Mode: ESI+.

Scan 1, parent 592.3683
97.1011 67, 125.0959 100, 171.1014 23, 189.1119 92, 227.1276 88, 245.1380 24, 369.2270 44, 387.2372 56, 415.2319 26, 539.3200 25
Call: Ion C29H54NO11+, likely [M+NH4]+ of C29H50O11; structure open. (p = 0.99). RT 5.1 min.
Annotated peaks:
  539.3200 C29H47O9+ (loss of 2 H2O + NH3)
  415.2319 C21H35O8+
  387.2372 C20H35O7+
  369.2270 C20H33O6+
  245.1380 C12H21O5+
  227.1276 C12H19O4+
  189.1119 C9H17O4+
  171.1014 C9H15O3+
  125.0959 C8H13O+
  97.1011 C7H13+

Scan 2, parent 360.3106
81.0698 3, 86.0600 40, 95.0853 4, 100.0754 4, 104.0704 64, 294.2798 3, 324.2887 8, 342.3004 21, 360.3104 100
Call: Ion C20H42NO4+, likely [M+H]+ of C20H41NO4; structure open. (p = 0.86). RT 5.2 min.
Annotated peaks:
  360.3104 C20H42NO4+ precursor
  342.3004 C20H40NO3+ (loss of H2O)
  324.2887 C20H38NO2+ (loss of 2 H2O)
  294.2798 C19H36NO+ (loss of CH6O3)
  104.0704 C4H10NO2+
  100.0754 C5H10NO+
  95.0853 C7H11+
  86.0600 C4H8NO+
  81.0698 C6H9+

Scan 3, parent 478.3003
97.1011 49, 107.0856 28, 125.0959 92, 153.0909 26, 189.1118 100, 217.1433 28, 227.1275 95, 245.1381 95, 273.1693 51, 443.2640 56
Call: Ion C23H44NO9+, likely [M+NH4]+ of C23H40O9; structure open. Likely class: Glycerolipids. (p = 0.99). RT 5.2 min.
Structure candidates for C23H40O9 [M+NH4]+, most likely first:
  CCOC(=O)CCCCCCCC(=O)OCC(O)COC(=O)CCCCCCCC(=O)O (in silico), p=8%
  CCOC(=O)CCCCCCCC(=O)OCC(CO)OC(=O)CCCCCCCC(=O)O (in silico), p=6%
  CCOC(=O)CCCCCCCC(=O)OC(CO)COC(=O)CCCCCCCC(=O)O (in silico), p=3%
  not listed, p=83%
Annotated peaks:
  443.2640 C23H39O8+ (loss of H2O + NH3)
  273.1693 C14H25O5+
  245.1381 C12H21O5+
  227.1275 C12H19O4+
  217.1433 C11H21O4+
  189.1118 C9H17O4+
  153.0909 C9H13O2+
  125.0959 C8H13O+
  107.0856 C8H11+
  97.1011 C7H13+

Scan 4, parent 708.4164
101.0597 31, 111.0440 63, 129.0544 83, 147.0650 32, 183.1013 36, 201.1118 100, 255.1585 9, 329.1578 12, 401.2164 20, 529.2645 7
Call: Ion C34H62NO14+, likely [M+NH4]+ of C34H58O14; structure open. (p = 0.91). RT 5.2 min.
Structure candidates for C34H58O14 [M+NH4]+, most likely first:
  O=C(CCCCC(=O)OCCCCOC(=O)CCCCC(=O)OCCCCOC(=O)CCCCC(=O)OCCCCO)OCCCCO (in silico), p=14%
  not listed, p=86%
Annotated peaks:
  401.2164 C20H33O8+
  329.1578 C16H25O7+
  255.1585 C14H23O4+
  201.1118 C10H17O4+
  183.1013 C10H15O3+
  147.0650 C6H11O4+
  129.0544 C6H9O3+
  111.0440 C6H7O2+
  101.0597 C5H9O2+

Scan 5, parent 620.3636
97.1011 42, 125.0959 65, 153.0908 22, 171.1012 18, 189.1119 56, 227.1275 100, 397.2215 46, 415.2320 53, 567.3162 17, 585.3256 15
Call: Ion formula probably C30H54NO12+. RT 5.2 min.
Annotated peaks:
  585.3256 C30H49O11+ (loss of H2O + NH3)
  567.3162 C30H47O10+ (loss of 2 H2O + NH3)
  415.2320 C21H35O8+
  397.2215 C21H33O7+
  227.1275 C12H19O4+
  189.1119 C9H17O4+
  171.1012 C9H15O3+
  153.0908 C9H13O2+
  125.0959 C8H13O+
  97.1011 C7H13+

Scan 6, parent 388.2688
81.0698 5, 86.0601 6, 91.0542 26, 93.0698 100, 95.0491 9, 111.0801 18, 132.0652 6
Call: Composition C20H38NO6+; not identified further. (p = 0.91). RT 5.2 min.
Annotated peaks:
  111.0801 C7H11O+
  95.0491 C6H7O+
  93.0698 C7H9+
  91.0542 C7H7+
  81.0698 C6H9+

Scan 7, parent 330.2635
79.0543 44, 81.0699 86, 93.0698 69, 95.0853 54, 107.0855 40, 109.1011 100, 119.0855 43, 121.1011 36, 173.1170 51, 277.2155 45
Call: Composition C18H36NO4+; not identified further. (p = 1.00). RT 5.2 min.
Annotated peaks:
  277.2155 C18H29O2+ (loss of 2 H2O + NH3)
  173.1170 C9H17O3+
  121.1011 C9H13+
  119.0855 C9H11+
  109.1011 C8H13+
  107.0855 C8H11+
  95.0853 C7H11+
  93.0698 C7H9+
  81.0699 C6H9+
  79.0543 C6H7+

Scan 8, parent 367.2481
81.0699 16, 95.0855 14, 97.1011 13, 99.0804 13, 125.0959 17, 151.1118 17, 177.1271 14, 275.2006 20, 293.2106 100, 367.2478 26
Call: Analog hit: FA 18:2;O3 | [M+H-H2O]+ | delta +56.0262 | +C3H4O. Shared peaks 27, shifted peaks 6. That gives C21H35O5+. Treat the relationship as a lead only. RT 5.3 min.
Annotated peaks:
  367.2478 C21H35O5+ precursor
  293.2106 C18H29O3+ (loss of C3H6O2)
  275.2006 C18H27O2+ (loss of C3H8O3)
  177.1271 C12H17O+
  151.1118 C10H15O+
  125.0959 C8H13O+
  97.1011 C7H13+
  95.0855 C7H11+
  81.0699 C6H9+

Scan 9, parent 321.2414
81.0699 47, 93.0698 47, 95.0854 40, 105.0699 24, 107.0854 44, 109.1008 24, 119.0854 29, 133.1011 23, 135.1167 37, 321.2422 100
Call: Composition C20H33O3+; not identified further. (p = 1.00). RT 5.3 min.
Annotated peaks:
  321.2422 C20H33O3+ precursor
  135.1167 C10H15+
  133.1011 C10H13+
  119.0854 C9H11+
  109.1008 C8H13+
  107.0854 C8H11+
  105.0699 C8H9+
  95.0854 C7H11+
  93.0698 C7H9+
  81.0699 C6H9+

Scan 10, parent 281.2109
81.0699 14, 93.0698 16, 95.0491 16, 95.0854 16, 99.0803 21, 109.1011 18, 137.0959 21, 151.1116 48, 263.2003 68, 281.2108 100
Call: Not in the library, but it fragments like 8-[3-oxo-2-[(E)-pent-2-enyl]cyclopenten-1-yl]octanoic acid (CCC=CCC1=C(CCCCCCCC(=O)O)CCC1=O) offset by -12.0000 = -C. (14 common, 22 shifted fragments) Likely C17H28O3, observed as [M+H]+. The formula is firmer than the structure. RT 5.3 min.
Annotated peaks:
  281.2108 C17H29O3+ precursor
  263.2003 C17H27O2+ (loss of H2O)
  151.1116 C10H15O+
  137.0959 C9H13O+
  109.1011 C8H13+
  95.0854 C7H11+
  95.0491 C6H7O+
  93.0698 C7H9+
  81.0699 C6H9+

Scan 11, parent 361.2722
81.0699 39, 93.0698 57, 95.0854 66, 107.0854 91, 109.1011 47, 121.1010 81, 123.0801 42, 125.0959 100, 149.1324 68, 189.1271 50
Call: Composition C23H37O3+; not identified further. (p = 0.99). RT 5.4 min.
Annotated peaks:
  189.1271 C13H17O+
  149.1324 C11H17+
  125.0959 C8H13O+
  123.0801 C8H11O+
  121.1010 C9H13+
  109.1011 C8H13+
  107.0854 C8H11+
  95.0854 C7H11+
  93.0698 C7H9+
  81.0699 C6H9+

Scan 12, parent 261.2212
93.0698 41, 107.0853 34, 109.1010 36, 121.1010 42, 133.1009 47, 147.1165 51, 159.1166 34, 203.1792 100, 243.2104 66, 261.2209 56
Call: Composition C18H29O+; not identified further. (p = 1.00). RT 5.5 min.
Annotated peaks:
  261.2209 C18H29O+ precursor
  243.2104 C18H27+ (loss of H2O)
  203.1792 C15H23+ (loss of C3H6O)
  159.1166 C12H15+
  147.1165 C11H15+
  133.1009 C10H13+
  121.1010 C9H13+
  109.1010 C8H13+
  107.0853 C8H11+
  93.0698 C7H9+

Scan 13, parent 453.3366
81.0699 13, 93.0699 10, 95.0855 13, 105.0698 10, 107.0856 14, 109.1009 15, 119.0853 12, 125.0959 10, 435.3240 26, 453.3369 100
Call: Composition C30H45O3+; not identified further. (p = 1.00). RT 5.5 min.
Annotated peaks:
  453.3369 C30H45O3+ precursor
  435.3240 C30H43O2+ (loss of H2O)
  125.0959 C8H13O+
  119.0853 C9H11+
  109.1009 C8H13+
  107.0856 C8H11+
  105.0698 C8H9+
  95.0855 C7H11+
  93.0699 C7H9+
  81.0699 C6H9+

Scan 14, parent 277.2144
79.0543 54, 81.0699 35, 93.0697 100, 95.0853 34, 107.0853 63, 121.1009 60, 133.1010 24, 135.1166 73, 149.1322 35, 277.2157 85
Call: Composition C18H29O2+; not identified further. (p = 1.00). RT 5.6 min.
Annotated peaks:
  277.2157 C18H29O2+ precursor
  149.1322 C11H17+
  135.1166 C10H15+
  133.1010 C10H13+
  121.1009 C9H13+
  107.0853 C8H11+
  95.0853 C7H11+
  93.0697 C7H9+
  81.0699 C6H9+
  79.0543 C6H7+

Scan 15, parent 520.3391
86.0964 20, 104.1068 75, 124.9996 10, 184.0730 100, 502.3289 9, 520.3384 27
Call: LPC 18:2, C26H50NO7P, [M+H]+; lysophosphatidylcholine by its class-specific fragments. RT 5.6 min.
Annotated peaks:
  520.3384 C26H51NO7P+ precursor
  502.3289 C26H49NO6P+ (loss of H2O)
  184.0730 C5H15NO4P+
  124.9996 C2H6O4P+
  104.1068 C5H14NO+
  86.0964 C5H12N+

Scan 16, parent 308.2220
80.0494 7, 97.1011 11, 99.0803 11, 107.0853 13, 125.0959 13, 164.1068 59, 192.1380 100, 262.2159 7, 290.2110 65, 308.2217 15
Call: Composition C18H30NO3+; not identified further. (p = 1.00). RT 5.7 min.
Annotated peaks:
  308.2217 C18H30NO3+ precursor
  290.2110 C18H28NO2+ (loss of H2O)
  262.2159 C17H28NO+ (loss of CH2O2)
  192.1380 C12H18NO+
  164.1068 C10H14NO+
  125.0959 C8H13O+
  107.0853 C8H11+
  99.0803 C6H11O+
  97.1011 C7H13+
  80.0494 C5H6N+

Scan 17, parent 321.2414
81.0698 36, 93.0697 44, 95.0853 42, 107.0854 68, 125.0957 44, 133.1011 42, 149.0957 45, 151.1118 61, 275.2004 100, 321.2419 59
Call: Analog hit: FA 18:2;O3 | [M+H-2H2O]+ | delta +28.0313 | +C2H4. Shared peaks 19, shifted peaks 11. Ion formula C20H33O3+. The link is tentative. RT 5.7 min.
Annotated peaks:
  321.2419 C20H33O3+ precursor
  275.2004 C18H27O2+ (loss of C2H6O)
  151.1118 C10H15O+
  149.0957 C10H13O+
  133.1011 C10H13+
  125.0957 C8H13O+
  107.0854 C8H11+
  95.0853 C7H11+
  93.0697 C7H9+
  81.0698 C6H9+

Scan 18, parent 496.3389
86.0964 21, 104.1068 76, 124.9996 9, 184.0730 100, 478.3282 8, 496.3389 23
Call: Fragments are those of a lysophosphatidylcholine. Mass fits LPC 16:0, C24H50NO7P, as [M+H]+. RT 5.8 min.
Annotated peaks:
  496.3389 C24H51NO7P+ precursor
  478.3282 C24H49NO6P+ (loss of H2O)
  184.0730 C5H15NO4P+
  124.9996 C2H6O4P+
  104.1068 C5H14NO+
  86.0964 C5H12N+

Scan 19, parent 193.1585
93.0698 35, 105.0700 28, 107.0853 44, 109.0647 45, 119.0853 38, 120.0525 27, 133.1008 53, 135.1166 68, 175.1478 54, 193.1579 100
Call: Composition C13H21O+; not identified further. (p = 1.00). RT 5.8 min.
Annotated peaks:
  193.1579 C13H21O+ precursor
  175.1478 C13H19+ (loss of H2O)
  135.1166 C10H15+ (loss of C3H6O)
  133.1008 C10H13+ (loss of C3H8O)
  119.0853 C9H11+ (loss of C4H10O)
  109.0647 C7H9O+ (loss of C6H12)
  107.0853 C8H11+ (loss of C5H10O)
  105.0700 C8H9+ (loss of C5H12O)
  93.0698 C7H9+

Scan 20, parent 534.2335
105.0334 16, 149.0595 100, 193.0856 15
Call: Ion C27H36NO10+, likely [M+NH4]+ of C27H32O10; structure open. Likely class: Benzene and substituted derivatives. (p = 0.94). RT 5.8 min.
Structure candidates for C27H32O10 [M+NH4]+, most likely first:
  O=C(CCCC(=O)OCCOCCOC(=O)c1ccccc1)OCCOCCOC(=O)c1ccccc1 (in silico), p=17%
  CC(CC(=O)OCCOCCOC(=O)c1ccccc1)C(=O)OCCOCCOC(=O)c1ccccc1 (in silico), p=3%
  not listed, p=80%
Annotated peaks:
  193.0856 C11H13O3+
  149.0595 C9H9O2+
  105.0334 C7H5O+

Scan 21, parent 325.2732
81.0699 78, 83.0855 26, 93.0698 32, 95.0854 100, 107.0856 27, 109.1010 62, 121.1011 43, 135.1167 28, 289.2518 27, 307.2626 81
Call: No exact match. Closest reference: FA 20:2 ([M+H]+ 309.2788), shifted by +15.9949 (+O). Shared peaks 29, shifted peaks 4. Likely C20H36O3, observed as [M+H]+. Probably an extra oxygen (hydroxylated or oxidized form); the site is not known. The scaffold is a hypothesis. RT 5.8 min.
Annotated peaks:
  307.2626 C20H35O2+ (loss of H2O)
  289.2518 C20H33O+ (loss of 2 H2O)
  135.1167 C10H15+
  121.1011 C9H13+
  109.1010 C8H13+
  107.0856 C8H11+
  95.0854 C7H11+
  93.0698 C7H9+
  83.0855 C6H11+
  81.0699 C6H9+

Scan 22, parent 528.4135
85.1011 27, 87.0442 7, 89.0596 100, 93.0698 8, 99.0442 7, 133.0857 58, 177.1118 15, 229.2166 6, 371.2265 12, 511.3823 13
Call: Ion C26H58NO9+, likely [M+NH4]+ of C26H54O9; structure open. Likely class: Organooxygen compounds. (p = 0.99). RT 5.9 min.
Structure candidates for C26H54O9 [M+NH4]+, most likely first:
  CCCCCCCCCCOCCOCCOCCOCCOCCOCCOCCOCCO, p=46%
  CC(C)CCCCCCCOCCOCCOCCOCCOCCOCCOCCOCCO, p=5%
  not listed, p=49%
Annotated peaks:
  511.3823 C26H55O9+ (loss of NH3)
  371.2265 C16H35O9+
  229.2166 C14H29O2+
  177.1118 C8H17O4+
  133.0857 C6H13O3+
  99.0442 C5H7O2+
  93.0698 C7H9+
  89.0596 C4H9O2+
  87.0442 C4H7O2+
  85.1011 C6H13+

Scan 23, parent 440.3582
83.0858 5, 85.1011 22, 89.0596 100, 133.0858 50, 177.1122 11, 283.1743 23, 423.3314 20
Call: Ion C22H50NO7+, likely [M+NH4]+ of C22H46O7; structure open. Likely class: Organooxygen compounds. (p = 0.98). RT 5.9 min.
Structure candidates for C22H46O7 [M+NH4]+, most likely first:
  CCCCCCCCCCOCCOCCOCCOCCOCCOCCO, p=45%
  CC(C)CCCCCCCOCCOCCOCCOCCOCCOCCO, p=6%
  not listed, p=49%
Annotated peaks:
  423.3314 C22H47O7+ (loss of NH3)
  283.1743 C12H27O7+
  177.1122 C8H17O4+
  133.0858 C6H13O3+
  89.0596 C4H9O2+
  85.1011 C6H13+
  83.0858 C6H11+

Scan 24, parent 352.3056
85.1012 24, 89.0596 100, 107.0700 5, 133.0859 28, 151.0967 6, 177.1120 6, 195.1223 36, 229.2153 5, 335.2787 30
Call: Ion C18H42NO5+, likely [M+NH4]+ of C18H38O5; structure open. Likely class: Organooxygen compounds. (p = 0.99). RT 5.9 min.
Structure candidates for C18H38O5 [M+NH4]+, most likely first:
  2-[2-[2-(2-decoxyethoxy)ethoxy]ethoxy]ethanol, CCCCCCCCCCOCCOCCOCCOCCO, p=37%
  2-[2-[2-[2-(8-methylnonoxy)ethoxy]ethoxy]ethoxy]ethanol, CC(C)CCCCCCCOCCOCCOCCOCCO, p=5%
  not listed, p=58%
Annotated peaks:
  335.2787 C18H39O5+ (loss of NH3)
  195.1223 C8H19O5+
  151.0967 C6H15O4+
  107.0700 C4H11O3+
  85.1012 C6H13+

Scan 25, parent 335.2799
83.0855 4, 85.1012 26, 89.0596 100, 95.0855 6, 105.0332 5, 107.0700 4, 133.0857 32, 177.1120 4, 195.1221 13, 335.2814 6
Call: Composition C18H39O5+; not identified further. Likely class: Organooxygen compounds. (p = 1.00) Possibly an in-source product of scan 24. RT 5.9 min.
Annotated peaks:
  335.2814 C18H39O5+ precursor
  195.1221 C8H19O5+
  107.0700 C4H11O3+
  95.0855 C7H11+
  85.1012 C6H13+
  83.0855 C6H11+

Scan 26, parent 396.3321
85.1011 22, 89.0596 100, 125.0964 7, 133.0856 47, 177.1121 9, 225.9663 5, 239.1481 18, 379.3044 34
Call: Ion C20H46NO6+, likely [M+NH4]+ of C20H42O6; structure open. Likely class: Organooxygen compounds. (p = 0.95). RT 5.9 min.
Structure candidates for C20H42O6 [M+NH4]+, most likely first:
  2-[2-[2-[2-(2-decoxyethoxy)ethoxy]ethoxy]ethoxy]ethanol, CCCCCCCCCCOCCOCCOCCOCCOCCO, p=52%
  CCCCC(C)CCCCOCCOCCOCCOCCOCCO, p=6%
  CCCCCCC(C)CCOCCOCCOCCOCCOCCO, p=5%
  CC(C)CCCCCCCOCCOCCOCCOCCOCCO, p=4%
  CCCCCC(C)CCCOCCOCCOCCOCCOCCO, p=4%
  not listed, p=29%
Annotated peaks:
  379.3044 C20H43O6+ (loss of NH3)
  239.1481 C10H23O6+
  177.1121 C8H17O4+
  133.0856 C6H13O3+
  125.0964 C8H13O+
  89.0596 C4H9O2+
  85.1011 C6H13+

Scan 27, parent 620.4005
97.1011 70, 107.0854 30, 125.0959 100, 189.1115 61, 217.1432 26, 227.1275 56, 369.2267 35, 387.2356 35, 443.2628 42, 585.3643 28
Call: Ion C31H58NO11+, likely [M+NH4]+ of C31H54O11; structure open. (p = 1.00). RT 5.9 min.
Annotated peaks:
  585.3643 C31H53O10+ (loss of H2O + NH3)
  443.2628 C23H39O8+
  387.2356 C20H35O7+
  369.2267 C20H33O6+
  227.1275 C12H19O4+
  217.1432 C11H21O4+
  189.1115 C9H17O4+
  125.0959 C8H13O+
  107.0854 C8H11+
  97.1011 C7H13+

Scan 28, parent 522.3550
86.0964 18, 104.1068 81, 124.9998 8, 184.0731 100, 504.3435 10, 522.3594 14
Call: Level 3: LPC 18:1 | C26H52NO7P | [M+H]+. RT 5.9 min.
Annotated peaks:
  522.3594 C26H53NO7P+ precursor
  504.3435 C26H51NO6P+ (loss of H2O)
  184.0731 C5H15NO4P+
  124.9998 C2H6O4P+
  104.1068 C5H14NO+
  86.0964 C5H12N+

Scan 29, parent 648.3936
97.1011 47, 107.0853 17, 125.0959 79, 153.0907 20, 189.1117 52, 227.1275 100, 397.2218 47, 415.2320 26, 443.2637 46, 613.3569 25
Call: Ion C32H58NO12+, likely [M+NH4]+ of C32H54O12; structure open. (p = 0.92). RT 6.0 min.
Annotated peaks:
  613.3569 C32H53O11+ (loss of H2O + NH3)
  443.2637 C23H39O8+
  415.2320 C21H35O8+
  397.2218 C21H33O7+
  227.1275 C12H19O4+
  189.1117 C9H17O4+
  153.0907 C9H13O2+
  125.0959 C8H13O+
  107.0853 C8H11+
  97.1011 C7H13+

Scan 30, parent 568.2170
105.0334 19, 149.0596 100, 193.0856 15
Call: Ion C30H34NO10+, likely [M+NH4]+ of C30H30O10; structure open. (p = 0.99). RT 6.0 min.
Structure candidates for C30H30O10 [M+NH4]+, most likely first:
  O=C(OCCOCCOC(=O)c1ccccc1C(=O)OCCOCCOC(=O)c1ccccc1)c1ccccc1 (in silico), p=19%
  not listed, p=81%
Annotated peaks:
  193.0856 C11H13O3+
  149.0596 C9H9O2+
  105.0334 C7H5O+

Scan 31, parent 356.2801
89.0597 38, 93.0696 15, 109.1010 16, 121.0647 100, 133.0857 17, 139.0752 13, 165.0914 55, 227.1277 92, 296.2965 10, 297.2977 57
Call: Ion C20H38NO4+, likely [M+NH4]+ of C20H34O4; structure open. (p = 0.95). RT 6.0 min.
Structure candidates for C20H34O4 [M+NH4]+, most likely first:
  CC(C)(C)CC(C)(C)c1ccc(OCCOCCOCCO)cc1, p=48%
  2-[2-[2-(2,6-ditert-butylphenoxy)ethoxy]ethoxy]ethanol, CC(C)(C)c1cccc(C(C)(C)C)c1OCCOCCOCCO, p=5%
  not listed, p=47%
Annotated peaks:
  227.1277 C12H19O4+
  165.0914 C10H13O2+
  139.0752 C8H11O2+
  121.0647 C8H9O+
  109.1010 C8H13+
  93.0696 C7H9+

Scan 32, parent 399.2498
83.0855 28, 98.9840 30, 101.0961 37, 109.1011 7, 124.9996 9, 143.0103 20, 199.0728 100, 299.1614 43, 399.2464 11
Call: Tentative: Tri(butoxyethyl)phosphate (C18H39O7P, [M+H]+), CCCCOCCOP(=O)(OCCOCCCC)OCCOCCCC, or a close isomer. (Organic phosphoric acids and derivatives). RT 6.1 min.
Annotated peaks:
  399.2464 C18H40O7P+ precursor
  299.1614 C12H28O6P+
  199.0728 C6H16O5P+
  143.0103 C2H8O5P+
  124.9996 C2H6O4P+
  101.0961 C6H13O+
  98.9840 H4O4P+
  83.0855 C6H11+

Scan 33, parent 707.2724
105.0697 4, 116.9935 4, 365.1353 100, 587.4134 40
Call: Unassigned. RT 6.2 min.

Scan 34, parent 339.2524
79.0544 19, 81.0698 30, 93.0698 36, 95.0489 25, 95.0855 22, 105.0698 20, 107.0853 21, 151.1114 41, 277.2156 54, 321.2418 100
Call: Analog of FA 18:3;O; mass difference +44.0262, +C2H4O. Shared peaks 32, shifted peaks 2. So [M+H]+ of C20H34O4. The scaffold is a hypothesis. RT 6.2 min.
Annotated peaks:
  321.2418 C20H33O3+ (loss of H2O)
  277.2156 C18H29O2+ (loss of C2H6O2)
  151.1114 C10H15O+
  107.0853 C8H11+
  105.0698 C8H9+
  95.0855 C7H11+
  95.0489 C6H7O+
  93.0698 C7H9+
  81.0698 C6H9+
  79.0544 C6H7+

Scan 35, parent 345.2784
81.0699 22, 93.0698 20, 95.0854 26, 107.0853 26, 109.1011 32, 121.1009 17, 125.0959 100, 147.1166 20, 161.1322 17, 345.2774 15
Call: Composition C23H37O2+; not identified further. (p = 0.99). RT 6.3 min.
Structure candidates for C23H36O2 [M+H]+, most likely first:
  2,6,10,14-tetramethyl-18-oxononadeca-2,6,10,14-tetraenal, CC(=O)CCC=C(C)CCC=C(C)CCC=C(C)CCC=C(C)C=O, p=13%
  not listed, p=87%
Annotated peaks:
  345.2774 C23H37O2+ precursor
  161.1322 C12H17+
  147.1166 C11H15+
  125.0959 C8H13O+
  121.1009 C9H13+
  109.1011 C8H13+
  107.0853 C8H11+
  95.0854 C7H11+
  93.0698 C7H9+
  81.0699 C6H9+

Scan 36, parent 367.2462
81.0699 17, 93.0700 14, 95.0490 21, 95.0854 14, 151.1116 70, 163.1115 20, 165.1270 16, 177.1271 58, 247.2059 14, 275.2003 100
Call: Ion C21H35O5+, likely [M+H]+ of C21H34O5; structure open. (p = 0.88). RT 6.3 min.
Annotated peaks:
  275.2003 C18H27O2+ (loss of C3H8O3)
  247.2059 C17H27O+
  177.1271 C12H17O+
  165.1270 C11H17O+
  163.1115 C11H15O+
  151.1116 C10H15O+
  95.0854 C7H11+
  95.0490 C6H7O+
  93.0700 C7H9+
  81.0699 C6H9+

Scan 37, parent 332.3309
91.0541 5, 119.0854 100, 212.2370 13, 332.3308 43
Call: Composition C23H42N+; not identified further. Likely class: Benzene and substituted derivatives. (p = 1.00). RT 6.3 min.
Annotated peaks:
  332.3308 C23H42N+ precursor
  212.2370 C14H30N+
  119.0854 C9H11+
  91.0541 C7H7+

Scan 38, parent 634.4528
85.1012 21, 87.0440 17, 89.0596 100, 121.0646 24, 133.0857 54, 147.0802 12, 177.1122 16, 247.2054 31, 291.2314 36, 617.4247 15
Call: C33H60O10, seen as [M+NH4]+. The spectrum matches Nonoxynol-9, CCCCCCCCCc1ccc(OCCOCCOCCOCCOCCOCCOCCOCCOCCO)cc1 (MSI level 2). Class: Benzenoids / Phenol ethers. RT 6.3 min.
Annotated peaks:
  617.4247 C33H61O10+ (loss of NH3)
  291.2314 C19H31O2+
  247.2054 C17H27O+
  177.1122 C8H17O4+
  147.0802 C10H11O+
  133.0857 C6H13O3+
  121.0646 C8H9O+
  89.0596 C4H9O2+
  87.0440 C4H7O2+
  85.1012 C6H13+

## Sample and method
Source given for the study: Homo sapiens
Mass spectrometer: Q Exactive
Study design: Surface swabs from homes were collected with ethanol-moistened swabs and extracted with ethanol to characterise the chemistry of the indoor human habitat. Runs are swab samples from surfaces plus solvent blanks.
Setting: house
Extract: ethanol
Material: surface swab
Title: Homechem LCMS data
Keywords: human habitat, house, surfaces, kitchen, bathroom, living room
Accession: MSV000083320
